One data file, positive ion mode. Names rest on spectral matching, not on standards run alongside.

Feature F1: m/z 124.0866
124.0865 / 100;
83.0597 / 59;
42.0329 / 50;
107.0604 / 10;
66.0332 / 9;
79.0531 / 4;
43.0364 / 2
Ion formula C6H10N3+; adduct and structure open. It comes off at 14.2 min.
Peak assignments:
  42.0329 = C2H4N+ (C4H6N2 lost)
  66.0332 = C4H4N+ (C2H6N2 lost)
  83.0597 = C4H7N2+ (C2H3N lost)
  107.0604 = C6H7N2+ (NH3 lost)
  124.0865 = precursor

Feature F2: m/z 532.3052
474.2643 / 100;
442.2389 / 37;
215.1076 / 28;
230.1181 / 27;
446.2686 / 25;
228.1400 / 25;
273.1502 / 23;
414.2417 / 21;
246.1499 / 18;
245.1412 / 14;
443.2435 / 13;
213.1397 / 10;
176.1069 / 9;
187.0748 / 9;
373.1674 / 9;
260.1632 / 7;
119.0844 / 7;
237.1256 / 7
Unassigned. It comes off at 14.0 min.

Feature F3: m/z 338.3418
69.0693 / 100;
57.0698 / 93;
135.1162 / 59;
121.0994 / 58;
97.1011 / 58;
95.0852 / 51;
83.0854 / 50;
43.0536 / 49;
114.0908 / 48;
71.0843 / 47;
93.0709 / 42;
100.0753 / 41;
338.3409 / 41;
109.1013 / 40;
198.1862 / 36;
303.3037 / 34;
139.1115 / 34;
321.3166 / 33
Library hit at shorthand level: FA 22:1 amide | C22H43NO | [M+H]+. (fatty acid amide). It comes off at 14.1 min.
Peak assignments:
  57.0698 = C4H9+
  69.0693 = C5H9+
  71.0843 = C5H11+
  83.0854 = C6H11+
  95.0852 = C7H11+
  97.1011 = C7H13+
  100.0753 = C5H10NO+
  109.1013 = C8H13+
  114.0908 = C6H12NO+
  135.1162 = C10H15+
  139.1115 = C9H15O+ (C13H29N lost)
  303.3037 = C22H39+ (H2O + NH3 lost)
  338.3409 = precursor

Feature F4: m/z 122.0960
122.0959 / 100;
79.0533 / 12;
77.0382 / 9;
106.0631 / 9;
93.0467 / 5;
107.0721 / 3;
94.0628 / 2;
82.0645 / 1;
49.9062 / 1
C8H12N+; most likely C8H11N as [M+H]+. No structure assigned. Likely class: Pyridines and derivatives. It comes off at 14.2 min.
Peak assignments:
  77.0382 = C6H5+ (C2H7N lost)
  79.0533 = C6H7+ (C2H5N lost)
  82.0645 = C5H8N+ (C3H4 lost)
  107.0721 = C7H9N+•
  122.0959 = precursor
Chance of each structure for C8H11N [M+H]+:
  2,4,6-Trimethylpyridine, Cc1cc(C)nc(C)c1: 0.18
  2,3,6-trimethylpyridine, Cc1ccc(C)c(C)n1: 0.06
  other: 0.76

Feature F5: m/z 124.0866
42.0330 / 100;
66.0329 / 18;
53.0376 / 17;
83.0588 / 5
C6H10N3+; most likely C6H9N3 as [M+H]+. No structure assigned. It comes off at 14.1 min.
Peak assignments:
  42.0330 = C2H4N+ (C4H6N2 lost)
  53.0376 = C4H5+ (C2H5N3 lost)
  66.0329 = C4H4N+ (C2H6N2 lost)
Chance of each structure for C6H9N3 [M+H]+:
  3,3'-Iminobispropanenitrile, N#CCCNCCC#N: 0.41
  3,5-Dimethylpyrazin-2-amine, Cc1cnc(N)c(C)n1: 0.05
  2,5-dimethylpyrimidin-4-amine, Cc1ncc(C)c(N)n1: 0.04
  other: 0.50

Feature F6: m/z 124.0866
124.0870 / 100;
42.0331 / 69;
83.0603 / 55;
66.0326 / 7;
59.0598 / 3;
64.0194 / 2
Ion formula C6H10N3+; adduct and structure open. It comes off at 14.3 min.
Peak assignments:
  42.0331 = C2H4N+ (C4H6N2 lost)
  59.0598 = C2H7N2+ (C4H3N lost)
  66.0326 = C4H4N+ (C2H6N2 lost)
  83.0603 = C4H7N2+ (C2H3N lost)
  124.0870 = precursor

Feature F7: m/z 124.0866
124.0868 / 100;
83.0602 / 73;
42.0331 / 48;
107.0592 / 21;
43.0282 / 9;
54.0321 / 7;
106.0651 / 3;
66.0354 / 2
Ion formula C6H10N3+; adduct and structure open. It comes off at 14.1 min.
Peak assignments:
  42.0331 = C2H4N+ (C4H6N2 lost)
  83.0602 = C4H7N2+ (C2H3N lost)
  107.0592 = C6H7N2+ (NH3 lost)
  124.0868 = precursor

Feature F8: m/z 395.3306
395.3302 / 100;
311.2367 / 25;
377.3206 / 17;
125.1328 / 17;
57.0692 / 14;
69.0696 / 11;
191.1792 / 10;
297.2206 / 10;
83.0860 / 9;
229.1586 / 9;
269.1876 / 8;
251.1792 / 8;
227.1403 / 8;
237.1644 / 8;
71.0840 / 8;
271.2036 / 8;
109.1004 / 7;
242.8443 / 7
Tentative composition C28H43O+. Likely class: Steroids and steroid derivatives. It comes off at 14.1 min.
Peak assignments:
  57.0692 = C4H9+
  69.0696 = C5H9+
  83.0860 = C6H11+
  109.1004 = C8H13+
  125.1328 = C9H17+
  191.1792 = C14H23+
  229.1586 = C16H21O+ (C12H22 lost)
  237.1644 = C18H21+ (C10H22O lost)
  251.1792 = C19H23+ (C9H20O lost)
  269.1876 = C19H25O+ (C9H18 lost)
  271.2036 = C19H27O+ (C9H16 lost)
  297.2206 = C21H29O+ (C7H14 lost)
  311.2367 = C22H31O+ (C6H12 lost)
  377.3206 = C28H41+ (H2O lost)
  395.3302 = precursor

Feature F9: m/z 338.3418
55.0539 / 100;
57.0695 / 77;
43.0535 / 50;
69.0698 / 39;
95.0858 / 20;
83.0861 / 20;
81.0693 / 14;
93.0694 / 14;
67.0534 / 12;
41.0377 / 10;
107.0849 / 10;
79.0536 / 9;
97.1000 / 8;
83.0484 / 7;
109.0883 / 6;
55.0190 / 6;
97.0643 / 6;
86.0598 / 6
Ion formula C22H44NO+; adduct and structure open. Likely class: Fatty Acyls. It comes off at 14.2 min.
Peak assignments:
  41.0377 = C3H5+
  43.0535 = C3H7+
  55.0539 = C4H7+
  57.0695 = C4H9+
  67.0534 = C5H7+
  69.0698 = C5H9+
  79.0536 = C6H7+
  81.0693 = C6H9+
  83.0484 = C5H7O+
  83.0861 = C6H11+
  86.0598 = C4H8NO+
  93.0694 = C7H9+
  95.0858 = C7H11+
  97.0643 = C6H9O+
  97.1000 = C7H13+
  107.0849 = C8H11+

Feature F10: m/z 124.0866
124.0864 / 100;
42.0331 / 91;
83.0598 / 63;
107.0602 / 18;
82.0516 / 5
Ion formula C6H10N3+; adduct and structure open. It comes off at 14.2 min.
Peak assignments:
  42.0331 = C2H4N+ (C4H6N2 lost)
  83.0598 = C4H7N2+ (C2H3N lost)
  107.0602 = C6H7N2+ (NH3 lost)
  124.0864 = precursor

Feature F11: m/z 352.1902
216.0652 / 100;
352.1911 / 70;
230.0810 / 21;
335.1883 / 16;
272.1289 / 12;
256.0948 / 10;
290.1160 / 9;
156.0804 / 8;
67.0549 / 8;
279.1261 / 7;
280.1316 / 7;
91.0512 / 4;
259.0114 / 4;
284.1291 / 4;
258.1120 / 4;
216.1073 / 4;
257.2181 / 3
Ion formula C22H26NO3+; adduct and structure open. It comes off at 14.3 min.
Peak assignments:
  67.0549 = C5H7+
  156.0804 = C11H10N+ (C11H16O3 lost)
  216.0652 = C12H10NO3+ (C10H16 lost)
  230.0810 = C13H12NO3+ (C9H14 lost)
  256.0948 = C15H14NO3+ (C7H12 lost)
  272.1289 = C16H18NO3+ (C6H8 lost)
  280.1316 = C18H18NO2+ (C4H8O lost)
  290.1160 = C19H16NO2+ (C3H10O lost)
  335.1883 = C22H25NO2+•
  352.1911 = precursor

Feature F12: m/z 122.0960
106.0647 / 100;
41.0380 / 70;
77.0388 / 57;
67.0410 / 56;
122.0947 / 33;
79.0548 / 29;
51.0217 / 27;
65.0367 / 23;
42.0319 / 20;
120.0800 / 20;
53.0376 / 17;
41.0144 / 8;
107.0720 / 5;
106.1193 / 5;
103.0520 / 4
Ion formula C8H12N+; adduct and structure open. Likely class: Pyridines and derivatives. It comes off at 14.3 min.
Peak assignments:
  41.0380 = C3H5+ (C5H7N lost)
  51.0217 = C4H3+ (C4H9N lost)
  53.0376 = C4H5+ (C4H7N lost)
  77.0388 = C6H5+ (C2H7N lost)
  79.0548 = C6H7+ (C2H5N lost)
  106.0647 = C7H8N+ (CH4 lost)
  122.0947 = precursor

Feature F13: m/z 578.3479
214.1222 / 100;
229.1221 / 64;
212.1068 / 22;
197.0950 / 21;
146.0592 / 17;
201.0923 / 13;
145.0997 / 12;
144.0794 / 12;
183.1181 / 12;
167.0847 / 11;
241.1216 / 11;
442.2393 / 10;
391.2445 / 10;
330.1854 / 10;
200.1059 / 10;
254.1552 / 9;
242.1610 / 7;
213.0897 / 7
No annotation. It comes off at 14.2 min.

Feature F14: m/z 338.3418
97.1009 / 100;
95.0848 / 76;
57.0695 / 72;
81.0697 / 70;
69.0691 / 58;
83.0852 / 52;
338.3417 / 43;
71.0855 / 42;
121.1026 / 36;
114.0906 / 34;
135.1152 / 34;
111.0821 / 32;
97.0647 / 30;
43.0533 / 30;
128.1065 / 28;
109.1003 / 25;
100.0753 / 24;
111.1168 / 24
C22H43NO, seen as [M+H]+: FA 22:1 amide. It comes off at 14.2 min.
Peak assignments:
  57.0695 = C4H9+
  69.0691 = C5H9+
  71.0855 = C5H11+
  81.0697 = C6H9+
  83.0852 = C6H11+
  95.0848 = C7H11+
  97.0647 = C6H9O+
  97.1009 = C7H13+
  100.0753 = C5H10NO+
  109.1003 = C8H13+
  111.1168 = C8H15+
  114.0906 = C6H12NO+
  128.1065 = C7H14NO+
  338.3417 = precursor

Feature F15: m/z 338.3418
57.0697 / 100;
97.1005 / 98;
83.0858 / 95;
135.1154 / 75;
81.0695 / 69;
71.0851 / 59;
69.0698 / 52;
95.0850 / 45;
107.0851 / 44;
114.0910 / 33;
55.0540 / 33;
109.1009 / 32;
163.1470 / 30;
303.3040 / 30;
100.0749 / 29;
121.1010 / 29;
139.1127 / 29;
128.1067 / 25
[M+H]+ of FA 22:1 amide, C22H43NO; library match, given at the level the spectrum supports. It comes off at 14.2 min.
Peak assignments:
  55.0540 = C4H7+
  57.0697 = C4H9+
  69.0698 = C5H9+
  71.0851 = C5H11+
  81.0695 = C6H9+
  83.0858 = C6H11+
  95.0850 = C7H11+
  97.1005 = C7H13+
  100.0749 = C5H10NO+
  107.0851 = C8H11+
  109.1009 = C8H13+
  114.0910 = C6H12NO+
  121.1010 = C9H13+
  128.1067 = C7H14NO+
  135.1154 = C10H15+
  163.1470 = C12H19+ (C10H25NO lost)
  303.3040 = C22H39+ (H2O + NH3 lost)

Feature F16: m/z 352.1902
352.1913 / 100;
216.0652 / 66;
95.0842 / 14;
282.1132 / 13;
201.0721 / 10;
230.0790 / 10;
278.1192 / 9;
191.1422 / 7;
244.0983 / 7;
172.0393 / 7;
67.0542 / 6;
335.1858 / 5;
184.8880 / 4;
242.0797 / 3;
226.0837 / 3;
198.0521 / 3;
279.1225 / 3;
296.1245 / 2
Ion formula C22H26NO3+; adduct and structure open. It comes off at 14.3 min.
Peak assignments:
  67.0542 = C5H7+
  95.0842 = C7H11+
  172.0393 = C10H6NO2+ (C12H20O lost)
  191.1422 = C13H19O+ (C9H7NO2 lost)
  216.0652 = C12H10NO3+ (C10H16 lost)
  230.0790 = C13H12NO3+ (C9H14 lost)
  242.0797 = C14H12NO3+ (C8H14 lost)
  282.1132 = C17H16NO3+ (C5H10 lost)
  352.1913 = precursor

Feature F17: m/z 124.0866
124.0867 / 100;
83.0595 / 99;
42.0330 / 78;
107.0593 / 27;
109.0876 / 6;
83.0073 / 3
Ion formula C6H10N3+; adduct and structure open. It comes off at 14.3 min.
Peak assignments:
  42.0330 = C2H4N+ (C4H6N2 lost)
  83.0595 = C4H7N2+ (C2H3N lost)
  107.0593 = C6H7N2+ (NH3 lost)
  124.0867 = precursor

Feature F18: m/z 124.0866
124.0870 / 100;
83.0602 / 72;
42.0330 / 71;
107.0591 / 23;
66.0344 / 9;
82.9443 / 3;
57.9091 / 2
Ion formula C6H10N3+; adduct and structure open. It comes off at 14.2 min.
Peak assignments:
  42.0330 = C2H4N+ (C4H6N2 lost)
  66.0344 = C4H4N+ (C2H6N2 lost)
  83.0602 = C4H7N2+ (C2H3N lost)
  107.0591 = C6H7N2+ (NH3 lost)
  124.0870 = precursor

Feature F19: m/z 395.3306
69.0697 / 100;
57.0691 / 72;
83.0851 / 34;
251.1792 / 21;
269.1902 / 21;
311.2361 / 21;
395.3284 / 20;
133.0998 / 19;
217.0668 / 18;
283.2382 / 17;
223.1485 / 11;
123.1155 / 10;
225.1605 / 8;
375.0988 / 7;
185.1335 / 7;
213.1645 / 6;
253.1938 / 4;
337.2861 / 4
Ion formula C28H43O+; adduct and structure open. Likely class: Steroids and steroid derivatives. It comes off at 14.1 min.
Peak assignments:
  57.0691 = C4H9+
  69.0697 = C5H9+
  83.0851 = C6H11+
  123.1155 = C9H15+
  133.0998 = C10H13+
  213.1645 = C16H21+ (C12H22O lost)
  223.1485 = C17H19+ (C11H24O lost)
  251.1792 = C19H23+ (C9H20O lost)
  253.1938 = C19H25+ (C9H18O lost)
  269.1902 = C19H25O+ (C9H18 lost)
  311.2361 = C22H31O+ (C6H12 lost)
  337.2861 = C25H37+ (C3H6O lost)
  395.3284 = precursor
Chance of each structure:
  Cerevisterol, CC(C)C(C)C=CC(C)C1CCC2C3=CC(O)C4(O)CC(O)CCC4(C)C3CCC21C as [M+H-2H2O]+: 0.30
  CC(C)C(C)C=CC(C)C1CC=C2C3=C(CCC21C)C1(C)CCC(O)CC1=CC3 as [M+H]+: 0.11
  other: 0.59

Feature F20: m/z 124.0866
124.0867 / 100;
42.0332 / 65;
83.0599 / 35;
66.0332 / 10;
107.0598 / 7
Ion formula C6H10N3+; adduct and structure open. It comes off at 14.2 min.
Peak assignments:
  42.0332 = C2H4N+ (C4H6N2 lost)
  66.0332 = C4H4N+ (C2H6N2 lost)
  83.0599 = C4H7N2+ (C2H3N lost)
  107.0598 = C6H7N2+ (NH3 lost)
  124.0867 = precursor

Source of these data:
Organism or sample type: Aspergillus section Flavi
Mass spectrometer: Agilent Quadrupole Time-of-Flight LC/MS
Medium: Czapek yeast agar (CYA)
Material: agar culture plugs
Time: 7 days
Extract: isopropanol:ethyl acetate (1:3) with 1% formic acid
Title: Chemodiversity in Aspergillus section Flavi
